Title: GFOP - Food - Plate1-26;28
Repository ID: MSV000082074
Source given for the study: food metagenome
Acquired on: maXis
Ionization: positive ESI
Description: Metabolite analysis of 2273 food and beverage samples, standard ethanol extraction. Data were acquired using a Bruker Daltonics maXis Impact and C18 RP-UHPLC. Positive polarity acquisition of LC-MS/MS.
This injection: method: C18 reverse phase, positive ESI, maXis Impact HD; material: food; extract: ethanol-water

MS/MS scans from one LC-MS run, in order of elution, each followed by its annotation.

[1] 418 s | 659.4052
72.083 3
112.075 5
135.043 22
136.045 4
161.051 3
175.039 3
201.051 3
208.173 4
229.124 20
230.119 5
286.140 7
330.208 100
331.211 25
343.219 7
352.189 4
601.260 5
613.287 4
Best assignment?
The ion is C40H55N2O6+.
Assigned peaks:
  m/z 112.075 C6H10NO+
  m/z 135.043 C8H7O2+
  m/z 330.208 C23H26N2+•

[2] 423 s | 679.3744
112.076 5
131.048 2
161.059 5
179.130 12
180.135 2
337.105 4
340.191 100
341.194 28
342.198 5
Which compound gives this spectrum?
The ion is C42H51N2O6+.
Assigned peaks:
  m/z 112.076 C6H10NO+
  m/z 161.059 C10H9O2+
  m/z 179.130 C11H17NO+•
  m/z 340.191 C21H26NO3+

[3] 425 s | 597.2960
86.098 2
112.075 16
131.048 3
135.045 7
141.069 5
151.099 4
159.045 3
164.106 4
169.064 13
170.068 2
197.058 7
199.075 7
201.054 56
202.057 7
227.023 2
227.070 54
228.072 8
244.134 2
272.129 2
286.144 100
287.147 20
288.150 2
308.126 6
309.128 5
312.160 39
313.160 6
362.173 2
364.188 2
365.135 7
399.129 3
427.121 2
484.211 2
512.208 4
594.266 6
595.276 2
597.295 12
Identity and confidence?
C36H41N2O6+; most likely C36H40N2O6 as [M+H]+. No structure assigned.
Ranked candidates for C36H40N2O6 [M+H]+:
  O=C(C=CC1C(C=Cc2ccc3c(c2)OCO3)C(C=Cc2ccc3c(c2)OCO3)C1C(=O)N1CCCCC1)N1CCCCC1: 10%
  O=C(C=CC1C(C=Cc2ccc3c(c2)OCO3)C(C=CC(=O)N2CCCCC2)C1c1ccc2c(c1)OCO2)N1CCCCC1 (in silico): 8%
  Pipercyclobutanamide B, O=C(C=CC1C(C=CC=Cc2ccc3c(c2)OCO3)C(C(=O)N2CCCCC2)C1c1ccc2c(c1)OCO2)N1CCCCC1: 6%
  something else: 76%
Assigned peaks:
  m/z 112.075 C6H10NO+
  m/z 135.045 C8H7O2+
  m/z 141.069 C11H9+
  m/z 169.064 C12H9O+
  m/z 197.058 C13H9O2+
  m/z 199.075 C13H11O2+
  m/z 201.054 C12H9O3+
  m/z 227.070 C14H11O3+
  m/z 286.144 C17H20NO3+
  m/z 308.126 C19H18NO3+
  m/z 309.128 C23H17O+
  m/z 312.160 C19H22NO3+
  m/z 597.295 C36H41N2O6+ precursor

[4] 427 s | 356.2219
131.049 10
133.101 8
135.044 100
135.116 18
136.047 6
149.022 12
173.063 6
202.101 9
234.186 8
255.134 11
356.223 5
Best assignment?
The ion is C22H30NO3+.
Assigned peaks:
  m/z 131.049 C9H7O+
  m/z 133.101 C10H13+
  m/z 135.044 C8H7O2+
  m/z 135.116 C10H15+
  m/z 149.022 C8H5O3+
  m/z 356.223 C22H30NO3+ precursor

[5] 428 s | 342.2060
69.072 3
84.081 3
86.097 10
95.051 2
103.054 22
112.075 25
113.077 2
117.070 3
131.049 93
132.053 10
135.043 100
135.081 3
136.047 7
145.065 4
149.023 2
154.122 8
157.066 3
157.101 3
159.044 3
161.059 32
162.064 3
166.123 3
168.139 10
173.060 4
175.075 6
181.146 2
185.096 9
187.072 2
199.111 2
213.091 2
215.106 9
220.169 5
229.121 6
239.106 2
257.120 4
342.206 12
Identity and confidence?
The ion is C21H28NO3+. Likely class: Benzodioxoles.
Assigned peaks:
  m/z 86.097 C5H12N+
  m/z 103.054 C8H7+
  m/z 112.075 C6H10NO+
  m/z 131.049 C9H7O+
  m/z 135.043 C8H7O2+
  m/z 145.065 C10H9O+
  m/z 154.122 C9H16NO+
  m/z 161.059 C10H9O2+
  m/z 175.075 C11H11O2+
  m/z 185.096 C13H13O+
  m/z 215.106 C14H15O2+
  m/z 220.169 C14H22NO+
  m/z 229.121 C15H17O2+
  m/z 342.206 C21H28NO3+ precursor

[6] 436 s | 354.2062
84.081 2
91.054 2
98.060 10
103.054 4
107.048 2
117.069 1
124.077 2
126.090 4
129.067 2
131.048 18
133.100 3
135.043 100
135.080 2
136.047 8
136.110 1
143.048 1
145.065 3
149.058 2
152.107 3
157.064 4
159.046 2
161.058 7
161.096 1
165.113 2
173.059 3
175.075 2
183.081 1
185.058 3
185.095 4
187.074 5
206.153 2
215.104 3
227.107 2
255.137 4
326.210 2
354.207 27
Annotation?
The ion is C22H28NO3+.
Assigned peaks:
  m/z 98.060 C5H8NO+
  m/z 131.048 C9H7O+
  m/z 135.043 C8H7O2+
  m/z 157.064 C11H9O+
  m/z 187.074 C12H11O2+
  m/z 255.137 C17H19O2+ (loss of C5H9NO)
  m/z 354.207 C22H28NO3+ precursor

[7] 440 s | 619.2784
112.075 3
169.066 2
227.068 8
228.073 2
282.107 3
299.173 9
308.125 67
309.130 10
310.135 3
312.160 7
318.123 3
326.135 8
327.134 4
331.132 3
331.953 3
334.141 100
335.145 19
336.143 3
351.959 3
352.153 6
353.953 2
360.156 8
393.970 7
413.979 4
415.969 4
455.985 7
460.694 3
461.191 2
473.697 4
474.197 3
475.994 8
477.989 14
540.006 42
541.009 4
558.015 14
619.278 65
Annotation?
C36H40N2NaO6+; most likely C36H40N2O6 as [M+Na]+. No structure assigned. This ion alone may not settle the call.
Assigned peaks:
  m/z 299.173 C16H24N2NaO2+
  m/z 308.125 C17H19NNaO3+
  m/z 312.160 C19H22NO3+
  m/z 326.135 C17H21NNaO4+
  m/z 334.141 C19H21NNaO3+
  m/z 360.156 C21H23NNaO3+
  m/z 619.278 C36H40N2NaO6+ precursor

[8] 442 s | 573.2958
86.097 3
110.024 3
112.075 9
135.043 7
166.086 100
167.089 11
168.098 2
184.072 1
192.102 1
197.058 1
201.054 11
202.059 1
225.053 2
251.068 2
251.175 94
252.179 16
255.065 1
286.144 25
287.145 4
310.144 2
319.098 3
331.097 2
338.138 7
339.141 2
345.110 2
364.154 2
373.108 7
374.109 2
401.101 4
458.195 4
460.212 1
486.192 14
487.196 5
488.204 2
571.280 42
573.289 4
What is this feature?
C34H41N2O6+; most likely C34H40N2O6 as [M+H]+. No structure assigned.
Ranked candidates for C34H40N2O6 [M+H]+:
  O=C(C1C=CC(c2ccc3c(c2)OCO3)C(C(=O)N2CCCCC2)C1CCc1ccc2c(c1)OCO2)N1CCCCC1: 5%
  O=C(C1C(C=Cc2ccc3c(c2)OCO3)C(CCc2ccc3c(c2)OCO3)C1C(=O)N1CCCCC1)N1CCCCC1 (in silico): 4%
  O=C(C=CC1C(CCc2ccc3c(c2)OCO3)C(C(=O)N2CCCCC2)C1c1ccc2c(c1)OCO2)N1CCCCC1: 3%
  something else: 88%
Assigned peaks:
  m/z 112.075 C6H10NO+
  m/z 135.043 C8H7O2+
  m/z 166.086 C9H12NO2+
  m/z 201.054 C12H9O3+
  m/z 251.175 C14H23N2O2+
  m/z 286.144 C17H20NO3+
  m/z 338.138 C20H20NO4+
  m/z 373.108 C23H17O5+
  m/z 458.195 C28H28NO5+
  m/z 486.192 C29H28NO6+ (loss of C5H13N)
  m/z 573.289 C34H41N2O6+ precursor

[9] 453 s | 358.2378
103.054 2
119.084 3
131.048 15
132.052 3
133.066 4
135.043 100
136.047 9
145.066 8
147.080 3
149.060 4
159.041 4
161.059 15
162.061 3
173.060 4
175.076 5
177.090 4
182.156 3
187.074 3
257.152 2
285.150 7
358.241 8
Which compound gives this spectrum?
The ion is C22H32NO3+.
Assigned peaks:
  m/z 131.048 C9H7O+
  m/z 135.043 C8H7O2+
  m/z 149.060 C9H9O2+
  m/z 161.059 C10H9O2+
  m/z 358.241 C22H32NO3+ precursor

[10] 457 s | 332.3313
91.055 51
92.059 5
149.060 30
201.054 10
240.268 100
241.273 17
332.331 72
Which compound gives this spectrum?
The ion is C23H42N+.
Assigned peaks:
  m/z 240.268 C16H34N+ (loss of C7H8)
  m/z 332.331 C23H42N+ precursor

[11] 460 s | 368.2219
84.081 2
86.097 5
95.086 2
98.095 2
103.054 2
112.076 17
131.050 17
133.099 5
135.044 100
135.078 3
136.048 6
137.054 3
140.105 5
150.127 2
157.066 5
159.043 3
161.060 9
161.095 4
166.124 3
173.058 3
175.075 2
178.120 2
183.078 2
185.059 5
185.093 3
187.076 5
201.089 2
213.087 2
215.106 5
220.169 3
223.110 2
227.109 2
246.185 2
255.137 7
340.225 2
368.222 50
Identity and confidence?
The ion is C23H30NO3+.
Assigned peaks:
  m/z 86.097 C5H12N+
  m/z 112.076 C6H10NO+
  m/z 131.050 C9H7O+
  m/z 135.044 C8H7O2+
  m/z 161.060 C10H9O2+
  m/z 161.095 C11H13O+
  m/z 185.059 C12H9O2+
  m/z 187.076 C12H11O2+
  m/z 215.106 C14H15O2+
  m/z 255.137 C17H19O2+
  m/z 368.222 C23H30NO3+ precursor

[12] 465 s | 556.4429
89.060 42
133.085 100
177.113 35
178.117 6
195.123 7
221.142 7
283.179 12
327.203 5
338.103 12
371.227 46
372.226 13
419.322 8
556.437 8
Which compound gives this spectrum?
The ion is C28H62NO9+.
Assigned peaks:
  m/z 89.060 C4H9O2+
  m/z 133.085 C6H13O3+
  m/z 177.113 C11H15NO+•
  m/z 283.179 C15H25NO4+•
  m/z 371.227 C16H35O9+
  m/z 556.437 C28H62NO9+ precursor

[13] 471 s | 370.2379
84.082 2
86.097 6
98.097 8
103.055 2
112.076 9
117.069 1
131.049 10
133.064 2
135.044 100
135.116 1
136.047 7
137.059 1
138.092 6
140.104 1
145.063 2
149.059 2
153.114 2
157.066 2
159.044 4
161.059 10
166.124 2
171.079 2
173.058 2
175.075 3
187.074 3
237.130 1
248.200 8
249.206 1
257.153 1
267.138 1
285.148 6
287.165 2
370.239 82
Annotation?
The ion is C23H32NO3+.
Assigned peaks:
  m/z 86.097 C5H12N+
  m/z 98.097 C6H12N+
  m/z 112.076 C6H10NO+
  m/z 131.049 C9H7O+
  m/z 135.044 C8H7O2+
  m/z 138.092 C8H12NO+
  m/z 161.059 C10H9O2+
  m/z 248.200 C16H26NO+
  m/z 285.148 C18H21O3+ (loss of C5H11N)
  m/z 370.239 C23H32NO3+ precursor

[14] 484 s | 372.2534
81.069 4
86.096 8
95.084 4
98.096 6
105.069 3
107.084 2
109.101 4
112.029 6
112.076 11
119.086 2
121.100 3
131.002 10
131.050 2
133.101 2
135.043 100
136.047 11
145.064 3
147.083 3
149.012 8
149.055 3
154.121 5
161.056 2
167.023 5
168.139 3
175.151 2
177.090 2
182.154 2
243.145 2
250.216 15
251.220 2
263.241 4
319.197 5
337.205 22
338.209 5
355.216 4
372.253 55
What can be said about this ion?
C23H34NO3+; most likely C23H33NO3 as [M+H]+. No structure assigned.
Ranked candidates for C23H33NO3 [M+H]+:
  11-(1,3-benzodioxol-5-yl)-1-piperidin-1-ylundec-10-en-1-one, O=C(CCCCCCCCC=Cc1ccc2c(c1)OCO2)N1CCCCC1 (in silico): 22%
  something else: 78%
Assigned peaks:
  m/z 81.069 C6H9+
  m/z 86.096 C5H12N+
  m/z 98.096 C6H12N+
  m/z 112.076 C6H10NO+
  m/z 135.043 C8H7O2+
  m/z 250.216 C16H28NO+
  m/z 372.253 C23H34NO3+ precursor

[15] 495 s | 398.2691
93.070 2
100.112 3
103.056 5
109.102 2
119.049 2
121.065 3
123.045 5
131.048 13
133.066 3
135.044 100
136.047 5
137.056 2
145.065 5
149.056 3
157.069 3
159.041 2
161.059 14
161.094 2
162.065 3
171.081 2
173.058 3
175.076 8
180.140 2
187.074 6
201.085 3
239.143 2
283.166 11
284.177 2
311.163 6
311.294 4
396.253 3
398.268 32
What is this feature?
The ion is C25H36NO3+.
Assigned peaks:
  m/z 131.048 C9H7O+
  m/z 135.044 C8H7O2+
  m/z 145.065 C10H9O+
  m/z 161.059 C10H9O2+
  m/z 187.074 C12H11O2+
  m/z 311.163 C20H23O3+ (loss of C5H13N)
  m/z 398.268 C25H36NO3+ precursor

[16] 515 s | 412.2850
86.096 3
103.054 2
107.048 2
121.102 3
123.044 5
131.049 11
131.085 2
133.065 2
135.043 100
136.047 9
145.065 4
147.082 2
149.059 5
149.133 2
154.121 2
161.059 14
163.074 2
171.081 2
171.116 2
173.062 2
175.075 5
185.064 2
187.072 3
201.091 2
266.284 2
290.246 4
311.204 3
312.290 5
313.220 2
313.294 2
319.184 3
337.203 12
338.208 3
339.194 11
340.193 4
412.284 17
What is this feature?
[M+H]+ of Brachystamide b (C26H37NO3); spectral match. CC(C)CNC(=O)C=CC=CCCCCCCCCC=Cc1ccc2c(c1)OCO2 Chain, branch and double-bond positions are not determined.
Assigned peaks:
  m/z 103.054 C8H7+
  m/z 123.044 C7H7O2+
  m/z 131.049 C9H7O+
  m/z 131.085 C10H11+
  m/z 133.065 C9H9O+
  m/z 135.043 C8H7O2+
  m/z 145.065 C10H9O+
  m/z 149.059 C9H9O2+
  m/z 161.059 C10H9O2+
  m/z 175.075 C11H11O2+
  m/z 201.091 C13H13O2+
  m/z 290.246 C19H32NO+
  m/z 339.194 C22H27O3+ (loss of C4H11N)
  m/z 412.284 C26H38NO3+ precursor

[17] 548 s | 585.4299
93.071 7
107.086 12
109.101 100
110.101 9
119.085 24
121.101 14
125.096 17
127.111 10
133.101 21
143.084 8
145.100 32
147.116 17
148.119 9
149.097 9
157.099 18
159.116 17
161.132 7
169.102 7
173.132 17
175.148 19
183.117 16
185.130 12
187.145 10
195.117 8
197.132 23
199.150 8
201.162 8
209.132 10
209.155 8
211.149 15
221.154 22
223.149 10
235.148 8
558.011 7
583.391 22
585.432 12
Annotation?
Level 3: C40H56O3 | [M+H]+ | Antheraxanthin or isomer | CC(C=CC=C(C)C=CC1=C(C)CC(O)CC1(C)C)=CC=CC=C(C)C=CC=C(C)C=CC12OC1(C)CC(O)CC2(C)C.
Assigned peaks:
  m/z 109.101 C8H13+
  m/z 119.085 C9H11+
  m/z 121.101 C9H13+
  m/z 133.101 C10H13+
  m/z 145.100 C11H13+
  m/z 147.116 C11H15+
  m/z 159.116 C12H15+
  m/z 161.132 C12H17+
  m/z 173.132 C13H17+
  m/z 175.148 C13H19+
  m/z 183.117 C14H15+
  m/z 195.117 C15H15+
  m/z 197.132 C15H17+
  m/z 201.162 C15H21+
  m/z 209.132 C16H17+
  m/z 221.154 C14H21O2+
  m/z 223.149 C17H19+
  m/z 235.148 C18H19+
  m/z 585.432 C40H57O3+ precursor

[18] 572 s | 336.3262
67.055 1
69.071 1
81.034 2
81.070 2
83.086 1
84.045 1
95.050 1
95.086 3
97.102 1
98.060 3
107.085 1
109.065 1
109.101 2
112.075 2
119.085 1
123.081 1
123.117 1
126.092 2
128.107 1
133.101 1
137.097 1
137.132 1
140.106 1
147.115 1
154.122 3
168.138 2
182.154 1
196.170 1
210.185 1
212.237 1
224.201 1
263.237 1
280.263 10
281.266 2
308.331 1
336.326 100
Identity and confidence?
Lipid FA 18:2 amide of isobutylamine (C22H41NO, [M+H]+); chains and positions are not fixed.
Assigned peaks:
  m/z 67.055 C5H7+
  m/z 81.034 C5H5O+
  m/z 81.070 C6H9+
  m/z 83.086 C6H11+
  m/z 84.045 C4H6NO+
  m/z 95.050 C6H7O+
  m/z 95.086 C7H11+
  m/z 97.102 C7H13+
  m/z 98.060 C5H8NO+
  m/z 107.085 C8H11+
  m/z 109.065 C7H9O+
  m/z 109.101 C8H13+
  m/z 112.075 C6H10NO+
  m/z 119.085 C9H11+
  m/z 123.081 C8H11O+
  m/z 123.117 C9H15+
  m/z 128.107 C7H14NO+
  m/z 133.101 C10H13+
  m/z 137.132 C10H17+
  m/z 154.122 C9H16NO+
  m/z 168.138 C10H18NO+
  m/z 182.154 C11H20NO+
  m/z 210.185 C13H24NO+
  m/z 212.237 C14H30N+
  m/z 224.201 C14H26NO+
  m/z 263.237 C18H31O+ (loss of C4H11N)
  m/z 280.263 C18H34NO+ (loss of C4H8)
  m/z 308.331 C21H42N+ (loss of CO)
  m/z 336.326 C22H42NO+ precursor
